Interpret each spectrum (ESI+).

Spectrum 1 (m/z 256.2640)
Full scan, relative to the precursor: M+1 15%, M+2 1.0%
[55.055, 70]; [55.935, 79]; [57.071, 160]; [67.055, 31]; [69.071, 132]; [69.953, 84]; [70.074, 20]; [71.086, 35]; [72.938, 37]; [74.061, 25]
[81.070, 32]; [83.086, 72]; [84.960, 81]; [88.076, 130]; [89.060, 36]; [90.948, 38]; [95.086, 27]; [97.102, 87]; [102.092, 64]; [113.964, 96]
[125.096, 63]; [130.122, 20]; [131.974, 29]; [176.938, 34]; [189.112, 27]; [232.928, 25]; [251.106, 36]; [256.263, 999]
The ion is C16H34NO+. Confidence 0.98. Retention 875 s. Energy setting: 40.
Chance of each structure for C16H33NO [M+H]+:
  Palmitamide, CCCCCCCCCCCCCCCC(N)=O: 28%
  other: 72%
Assigned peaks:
  55.055 C4H7+
  57.071 C4H9+
  67.055 C5H7+
  69.071 C5H9+
  71.086 C5H11+
  74.061 C3H8NO+
  81.070 C6H9+
  83.086 C6H11+
  88.076 C4H10NO+
  95.086 C7H11+
  97.102 C7H13+
  102.092 C5H12NO+
  125.096 C8H13O+
  256.263 precursor

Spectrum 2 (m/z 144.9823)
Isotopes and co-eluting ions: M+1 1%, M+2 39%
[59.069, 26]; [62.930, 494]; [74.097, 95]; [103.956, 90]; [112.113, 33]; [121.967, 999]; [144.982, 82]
Unassigned. Retention 741 s. Energy setting: 40.

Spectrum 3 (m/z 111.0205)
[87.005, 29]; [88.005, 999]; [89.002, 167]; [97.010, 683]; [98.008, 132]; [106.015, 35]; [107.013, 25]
No confident match or formula. Retention 764 s. Energy setting: 40.

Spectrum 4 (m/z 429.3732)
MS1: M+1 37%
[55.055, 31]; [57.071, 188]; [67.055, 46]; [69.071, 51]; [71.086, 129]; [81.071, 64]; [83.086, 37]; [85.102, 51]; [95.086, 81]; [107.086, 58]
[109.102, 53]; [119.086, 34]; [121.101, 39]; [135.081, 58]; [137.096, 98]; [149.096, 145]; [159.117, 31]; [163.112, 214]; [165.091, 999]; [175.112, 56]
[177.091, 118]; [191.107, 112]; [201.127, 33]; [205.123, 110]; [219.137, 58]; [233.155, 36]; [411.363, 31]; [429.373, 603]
The ion is C29H49O2+. Likely class: Prenol lipids. Confidence 0.99. Retention 758 s. Energy setting: 40.
Chance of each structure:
  Cc1c(C)c2c(c(C)c1O)C=CC(C)(CCCC(C)CCCC(C)CCCC(C)C)O2 as [M+H]+: 12%
  Tocopherylquinone, CC1=C(C)C(=O)C(CCC(C)(O)CCCC(C)CCCC(C)CCCC(C)C)=C(C)C1=O as [M+H-H2O]+: 9%
  Cc1c(C)c2c(c(C)c1O)CCC(C)(CCCC(C)CCCC(C)CCCC(C)(C)O)O2 as [M+H-H2O]+: 4%
  13-hydroxy-alpha-tocopherol, Cc1c(C)c2c(c(C)c1O)CCC(C)(CCCC(C)CCCC(C)CCCC(C)CO)O2 as [M+H-H2O]+: 3%
  other: 72%
Assigned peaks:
  57.071 C4H9+
  67.055 C5H7+
  69.071 C5H9+
  71.086 C5H11+
  81.071 C6H9+
  85.102 C6H13+
  95.086 C7H11+
  107.086 C8H11+
  109.102 C8H13+
  135.081 C9H11O+
  137.096 C9H13O+
  149.096 C10H13O+
  163.112 C11H15O+
  165.091 C10H13O2+
  175.112 C12H15O+
  177.091 C11H13O2+
  191.107 C12H15O2+
  205.123 C13H17O2+
  429.373 precursor

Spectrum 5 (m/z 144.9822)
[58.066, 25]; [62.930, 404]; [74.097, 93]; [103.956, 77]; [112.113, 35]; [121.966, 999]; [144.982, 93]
Unassigned. Retention 720 s. Energy setting: 40.

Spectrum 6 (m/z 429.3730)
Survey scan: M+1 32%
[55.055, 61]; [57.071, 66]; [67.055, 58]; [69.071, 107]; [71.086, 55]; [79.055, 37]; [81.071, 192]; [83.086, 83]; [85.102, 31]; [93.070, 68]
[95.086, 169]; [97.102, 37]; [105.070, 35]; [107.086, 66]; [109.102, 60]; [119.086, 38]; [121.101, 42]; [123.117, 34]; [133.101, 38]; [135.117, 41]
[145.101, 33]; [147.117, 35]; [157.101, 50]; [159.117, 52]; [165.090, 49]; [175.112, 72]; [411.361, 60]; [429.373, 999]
Likely formula C29H48O2 ([M+H]+, ion C29H49O2+). Likely class: Steroids and steroid derivatives. Confidence 0.96. Retention 721 s. Energy setting: 40.
Chance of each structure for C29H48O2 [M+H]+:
  CCC(CCC(C)C1CCC2C3C(=O)C=C4CC(O)CCC4(C)C3CCC12C)C(C)C: 46%
  Stigmastane-3,6-dione, CCC(CCC(C)C1CCC2C3CC(=O)C4CC(=O)CCC4(C)C3CCC12C)C(C)C: 8%
  CCC(CCC(C)C1CCC2C3C(C=O)=C4CC(O)CCC4(C)C3CCC12C)C(C)C: 4%
  CCC(CCC(C)C1CCC2C3C(=O)C(=O)C4CCCCC4(C)C3CCC12C)C(C)C: 3%
  other: 39%
Assigned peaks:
  55.055 C4H7+
  57.071 C4H9+
  67.055 C5H7+
  69.071 C5H9+
  71.086 C5H11+
  79.055 C6H7+
  81.071 C6H9+
  83.086 C6H11+
  85.102 C6H13+
  93.070 C7H9+
  95.086 C7H11+
  97.102 C7H13+
  105.070 C8H9+
  107.086 C8H11+
  109.102 C8H13+
  119.086 C9H11+
  121.101 C9H13+
  123.117 C9H15+
  133.101 C10H13+
  135.117 C10H15+
  145.101 C11H13+
  147.117 C11H15+
  157.101 C12H13+
  159.117 C12H15+
  175.112 C12H15O+
  429.373 precursor

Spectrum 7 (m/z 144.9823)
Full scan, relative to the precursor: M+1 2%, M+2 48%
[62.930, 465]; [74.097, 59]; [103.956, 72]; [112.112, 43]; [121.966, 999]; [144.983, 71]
Not annotated. Retention 755 s. Energy setting: 40.

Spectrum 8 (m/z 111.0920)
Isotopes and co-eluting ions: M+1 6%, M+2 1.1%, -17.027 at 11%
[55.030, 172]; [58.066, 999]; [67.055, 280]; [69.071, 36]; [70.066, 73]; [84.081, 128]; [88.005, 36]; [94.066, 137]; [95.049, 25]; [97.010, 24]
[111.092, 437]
The ion is C6H11N2+. Confidence 0.97. Retention 747 s. Energy setting: 40.
Assigned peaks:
  55.030 C2H3N2+ loss of C4H8
  58.066 C3H8N+ loss of C3H3N
  67.055 C5H7+ loss of CH4N2
  70.066 C4H8N+ loss of C2H3N
  84.081 C5H10N+ loss of HCN
  94.066 C6H8N+ loss of NH3
  111.092 precursor

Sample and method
Source: Mus musculus
Acquired on: ABI Sciex 5600 TripleTOF
Study design: Ovariectomized mice were given irisin or saline, with sham-operated mice as controls, to test effects on bone repair and gut protection. Fecal metabolomics was run on mice.
Preparation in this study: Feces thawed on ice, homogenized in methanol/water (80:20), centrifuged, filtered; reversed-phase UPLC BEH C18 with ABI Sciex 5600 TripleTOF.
This injection: material: Feces; treatment: ovariectomy plus saline injection; chromatography: Reversed phase; ACQUITY UPLC BEH C18 (100 x 2.1mm,1.7um); sample source: feces
Data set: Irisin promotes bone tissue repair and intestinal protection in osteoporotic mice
